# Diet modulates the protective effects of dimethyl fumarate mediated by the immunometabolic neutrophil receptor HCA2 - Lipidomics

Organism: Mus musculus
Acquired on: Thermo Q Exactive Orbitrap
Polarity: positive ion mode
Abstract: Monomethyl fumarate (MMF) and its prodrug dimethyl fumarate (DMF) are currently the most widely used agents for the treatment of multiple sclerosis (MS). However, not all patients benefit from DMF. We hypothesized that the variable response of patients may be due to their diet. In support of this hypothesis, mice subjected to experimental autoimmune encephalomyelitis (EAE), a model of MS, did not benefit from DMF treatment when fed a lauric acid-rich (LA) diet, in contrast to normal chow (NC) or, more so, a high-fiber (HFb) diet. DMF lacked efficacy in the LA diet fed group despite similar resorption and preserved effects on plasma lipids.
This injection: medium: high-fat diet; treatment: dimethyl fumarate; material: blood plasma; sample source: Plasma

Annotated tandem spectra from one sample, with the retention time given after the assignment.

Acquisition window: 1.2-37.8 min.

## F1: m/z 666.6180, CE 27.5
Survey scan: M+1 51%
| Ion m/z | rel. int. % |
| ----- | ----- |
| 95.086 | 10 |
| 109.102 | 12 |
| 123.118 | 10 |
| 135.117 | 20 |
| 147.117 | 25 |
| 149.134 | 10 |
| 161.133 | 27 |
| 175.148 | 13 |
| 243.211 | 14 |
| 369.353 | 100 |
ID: Level 3: CE 18:2 | C45H76O2 | [M+NH4]+. RT = 22.0 min.
Assigned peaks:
- 369.353 = C27H45+
- 243.211 = C18H27+
- 175.148 = C13H19+
- 161.133 = C12H17+
- 149.134 = C11H17+
- 147.117 = C11H15+
- 135.117 = C10H15+
- 123.118 = C9H15+
- 109.102 = C8H13+
- 95.086 = C7H11+

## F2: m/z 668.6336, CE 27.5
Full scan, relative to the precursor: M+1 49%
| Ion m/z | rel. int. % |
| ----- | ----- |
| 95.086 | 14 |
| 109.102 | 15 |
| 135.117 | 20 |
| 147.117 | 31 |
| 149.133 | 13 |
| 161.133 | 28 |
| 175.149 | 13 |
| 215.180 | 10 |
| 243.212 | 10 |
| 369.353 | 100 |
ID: Fragments are those of a cholesteryl ester. Mass fits CE 18:1, C45H78O2, as [M+NH4]+. RT = 22.0 min.
Assigned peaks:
- 369.353 = C27H45+
- 243.212 = C18H27+
- 215.180 = C16H23+
- 175.149 = C13H19+
- 161.133 = C12H17+
- 149.133 = C11H17+
- 147.117 = C11H15+
- 135.117 = C10H15+
- 109.102 = C8H13+
- 95.086 = C7H11+

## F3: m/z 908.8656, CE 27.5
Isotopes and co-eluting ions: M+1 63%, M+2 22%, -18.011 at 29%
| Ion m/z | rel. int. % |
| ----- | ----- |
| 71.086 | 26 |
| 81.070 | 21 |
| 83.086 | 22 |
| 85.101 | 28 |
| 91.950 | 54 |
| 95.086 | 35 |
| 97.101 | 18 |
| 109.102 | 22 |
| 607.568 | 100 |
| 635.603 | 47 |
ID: triacylglycerol; TG 54:0; C57H110O6; [M+NH4]+. RT = 22.1 min.
Assigned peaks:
- 635.603 = C41H79O4+
- 607.568 = C39H75O4+
- 109.102 = C8H13+
- 97.101 = C7H13+
- 95.086 = C7H11+
- 85.101 = C6H13+
- 83.086 = C6H11+
- 81.070 = C6H9+
- 71.086 = C5H11+

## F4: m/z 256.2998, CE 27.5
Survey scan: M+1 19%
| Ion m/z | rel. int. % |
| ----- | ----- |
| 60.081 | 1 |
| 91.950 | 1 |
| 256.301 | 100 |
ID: Trimethyltetradecylammonium, CCCCCCCCCCCCCC[N+](C)(C)C or a close isomer (C17H38N, [M]+). RT = 27.6 min.
Assigned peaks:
- 256.301 = precursor
- 60.081 = C3H10N+
Chance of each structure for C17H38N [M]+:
- Trimethyltetradecylammonium, CCCCCCCCCCCCCC[N+](C)(C)C 0.92
- other 0.08

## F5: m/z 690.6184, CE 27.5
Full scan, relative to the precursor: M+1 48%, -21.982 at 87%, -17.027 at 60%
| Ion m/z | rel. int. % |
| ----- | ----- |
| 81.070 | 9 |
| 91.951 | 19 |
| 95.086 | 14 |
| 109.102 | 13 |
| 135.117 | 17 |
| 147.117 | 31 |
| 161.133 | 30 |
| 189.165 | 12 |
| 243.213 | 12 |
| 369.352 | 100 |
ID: cholesteryl ester; CE 20:4; C47H76O2; [M+NH4]+. RT = 22.1 min.
Assigned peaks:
- 369.352 = C27H45+
- 243.213 = C18H27+
- 189.165 = C14H21+
- 161.133 = C12H17+
- 147.117 = C11H15+
- 135.117 = C10H15+
- 109.102 = C8H13+
- 95.086 = C7H11+
- 81.070 = C6H9+

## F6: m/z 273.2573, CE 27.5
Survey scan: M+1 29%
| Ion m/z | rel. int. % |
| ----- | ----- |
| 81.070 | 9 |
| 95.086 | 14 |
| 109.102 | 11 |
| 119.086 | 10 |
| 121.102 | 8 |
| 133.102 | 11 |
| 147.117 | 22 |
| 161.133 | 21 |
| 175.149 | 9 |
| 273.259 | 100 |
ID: Composition C20H33+; not identified further. RT = 21.9 min.
Assigned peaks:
- 273.259 = precursor
- 175.149 = C13H19+
- 161.133 = C12H17+
- 147.117 = C11H15+
- 133.102 = C10H13+
- 121.102 = C9H13+
- 119.086 = C9H11+
- 109.102 = C8H13+
- 95.086 = C7H11+
- 81.070 = C6H9+

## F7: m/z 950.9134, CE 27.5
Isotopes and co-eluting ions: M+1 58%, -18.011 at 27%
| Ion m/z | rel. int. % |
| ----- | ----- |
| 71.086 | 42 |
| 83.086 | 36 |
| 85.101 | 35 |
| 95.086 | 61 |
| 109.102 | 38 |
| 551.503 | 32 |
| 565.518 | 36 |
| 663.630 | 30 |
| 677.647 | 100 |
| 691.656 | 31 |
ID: Lipid: TG 57:0 (C60H116O6, [M+NH4]+). RT = 22.4 min.
Assigned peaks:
- 677.647 = C44H85O4+
- 663.630 = C43H83O4+
- 565.518 = C36H69O4+
- 551.503 = C35H67O4+
- 109.102 = C8H13+
- 95.086 = C7H11+
- 85.101 = C6H13+
- 83.086 = C6H11+
- 71.086 = C5H11+

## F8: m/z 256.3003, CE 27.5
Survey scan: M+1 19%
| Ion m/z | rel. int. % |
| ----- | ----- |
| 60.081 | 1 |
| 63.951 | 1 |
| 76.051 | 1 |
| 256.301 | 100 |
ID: Composition C17H38N+; not identified further. RT = 22.3 min.
Assigned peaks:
- 256.301 = precursor
- 60.081 = C3H10N+

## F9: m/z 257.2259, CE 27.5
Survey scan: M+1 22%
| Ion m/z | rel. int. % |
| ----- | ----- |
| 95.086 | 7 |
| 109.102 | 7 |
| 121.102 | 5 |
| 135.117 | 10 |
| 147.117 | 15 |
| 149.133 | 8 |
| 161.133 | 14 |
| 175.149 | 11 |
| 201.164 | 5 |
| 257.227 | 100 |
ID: Composition C19H29+; not identified further. Class: Steroids and steroid derivatives. RT = 21.9 min.
Assigned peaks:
- 257.227 = precursor
- 201.164 = C15H21+
- 175.149 = C13H19+
- 161.133 = C12H17+
- 149.133 = C11H17+
- 147.117 = C11H15+
- 135.117 = C10H15+
- 121.102 = C9H13+
- 109.102 = C8H13+
- 95.086 = C7H11+
Chance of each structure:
- Androstane-3,17-diol, CC12CCC3C(CCC4CC(O)CCC43C)C1CCC2O as [M+H-2H2O]+ 0.17
- CC12CCCC1C1CC=C3CC(O)CCC3(C)C1CC2 as [M+H-H2O]+ 0.09
- CC12CCCC=C1CCC1C2CCC2(C)C(O)CCC12 as [M+H-H2O]+ 0.09
- other 0.65

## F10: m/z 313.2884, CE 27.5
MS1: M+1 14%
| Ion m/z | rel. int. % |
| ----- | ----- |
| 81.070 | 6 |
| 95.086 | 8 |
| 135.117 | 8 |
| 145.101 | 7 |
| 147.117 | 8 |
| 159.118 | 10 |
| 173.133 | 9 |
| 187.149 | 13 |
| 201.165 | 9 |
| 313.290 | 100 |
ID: Composition C23H37+; not identified further. RT = 21.9 min.
Assigned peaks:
- 313.290 = precursor
- 201.165 = C15H21+
- 187.149 = C14H19+
- 173.133 = C13H17+
- 159.118 = C12H15+
- 147.117 = C11H15+
- 145.101 = C11H13+
- 135.117 = C10H15+
- 95.086 = C7H11+
- 81.070 = C6H9+

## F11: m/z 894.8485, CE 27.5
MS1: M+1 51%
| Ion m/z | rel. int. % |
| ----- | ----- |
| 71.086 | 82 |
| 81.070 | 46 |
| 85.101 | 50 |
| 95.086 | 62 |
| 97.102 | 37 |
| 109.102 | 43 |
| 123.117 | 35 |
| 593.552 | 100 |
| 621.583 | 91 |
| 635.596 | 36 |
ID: Lipid: TG 53:0 (C56H108O6, [M+NH4]+). RT = 21.9 min.
Assigned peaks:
- 635.596 = C41H79O4+
- 621.583 = C40H77O4+
- 593.552 = C38H73O4+
- 123.117 = C9H15+
- 109.102 = C8H13+
- 97.102 = C7H13+
- 95.086 = C7H11+
- 85.101 = C6H13+
- 81.070 = C6H9+
- 71.086 = C5H11+

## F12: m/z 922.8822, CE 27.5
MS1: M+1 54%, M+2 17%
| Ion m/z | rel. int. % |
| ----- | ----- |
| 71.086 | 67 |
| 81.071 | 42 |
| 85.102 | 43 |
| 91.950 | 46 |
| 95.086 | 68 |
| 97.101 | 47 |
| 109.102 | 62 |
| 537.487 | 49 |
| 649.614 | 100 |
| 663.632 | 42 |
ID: Lipid: TG 55:0 (C58H112O6, [M+NH4]+). RT = 22.2 min.
Assigned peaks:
- 663.632 = C43H83O4+
- 649.614 = C42H81O4+
- 537.487 = C34H65O4+
- 109.102 = C8H13+
- 97.101 = C7H13+
- 95.086 = C7H11+
- 85.102 = C6H13+
- 81.071 = C6H9+
- 71.086 = C5H11+

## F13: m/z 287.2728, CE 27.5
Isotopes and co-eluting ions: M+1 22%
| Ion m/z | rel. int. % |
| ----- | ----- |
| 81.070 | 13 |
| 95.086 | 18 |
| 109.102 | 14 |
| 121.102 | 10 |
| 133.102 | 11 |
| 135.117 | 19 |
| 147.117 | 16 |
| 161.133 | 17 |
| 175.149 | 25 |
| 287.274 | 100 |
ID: Composition C21H35+; not identified further. RT = 21.9 min.
Assigned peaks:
- 287.274 = precursor
- 175.149 = C13H19+
- 161.133 = C12H17+
- 147.117 = C11H15+
- 135.117 = C10H15+
- 133.102 = C10H13+
- 121.102 = C9H13+
- 109.102 = C8H13+
- 95.086 = C7H11+
- 81.070 = C6H9+

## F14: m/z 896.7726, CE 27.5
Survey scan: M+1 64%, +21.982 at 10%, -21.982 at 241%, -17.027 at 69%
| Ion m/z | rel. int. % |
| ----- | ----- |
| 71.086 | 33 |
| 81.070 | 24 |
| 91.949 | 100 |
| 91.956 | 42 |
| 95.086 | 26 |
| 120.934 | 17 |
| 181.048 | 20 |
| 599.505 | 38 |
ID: Lipid: TG 54:6 (C57H98O6, [M+NH4]+). RT = 22.4 min.
Assigned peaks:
- 599.505 = C39H67O4+
- 95.086 = C7H11+
- 81.070 = C6H9+
- 71.086 = C5H11+

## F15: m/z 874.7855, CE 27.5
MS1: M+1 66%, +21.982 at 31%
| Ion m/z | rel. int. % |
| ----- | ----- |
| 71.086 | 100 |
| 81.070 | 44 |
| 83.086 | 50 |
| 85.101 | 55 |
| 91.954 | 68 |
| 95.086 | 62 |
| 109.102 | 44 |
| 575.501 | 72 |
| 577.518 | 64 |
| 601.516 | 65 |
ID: Lipid: TG 52:3 (C55H100O6, [M+NH4]+). RT = 21.9 min.
Assigned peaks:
- 601.516 = C39H69O4+
- 577.518 = C37H69O4+
- 575.501 = C37H67O4+
- 109.102 = C8H13+
- 95.086 = C7H11+
- 85.101 = C6H13+
- 83.086 = C6H11+
- 81.070 = C6H9+
- 71.086 = C5H11+

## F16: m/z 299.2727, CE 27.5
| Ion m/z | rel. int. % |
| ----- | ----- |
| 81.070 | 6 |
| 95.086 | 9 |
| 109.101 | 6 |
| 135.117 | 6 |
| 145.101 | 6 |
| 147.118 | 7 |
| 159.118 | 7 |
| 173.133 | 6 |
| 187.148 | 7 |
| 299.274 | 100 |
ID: Composition C22H35+; not identified further. RT = 21.9 min.
Assigned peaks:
- 299.274 = precursor
- 187.148 = C14H19+
- 173.133 = C13H17+
- 159.118 = C12H15+
- 147.118 = C11H15+
- 145.101 = C11H13+
- 135.117 = C10H15+
- 109.101 = C8H13+
- 95.086 = C7H11+
- 81.070 = C6H9+
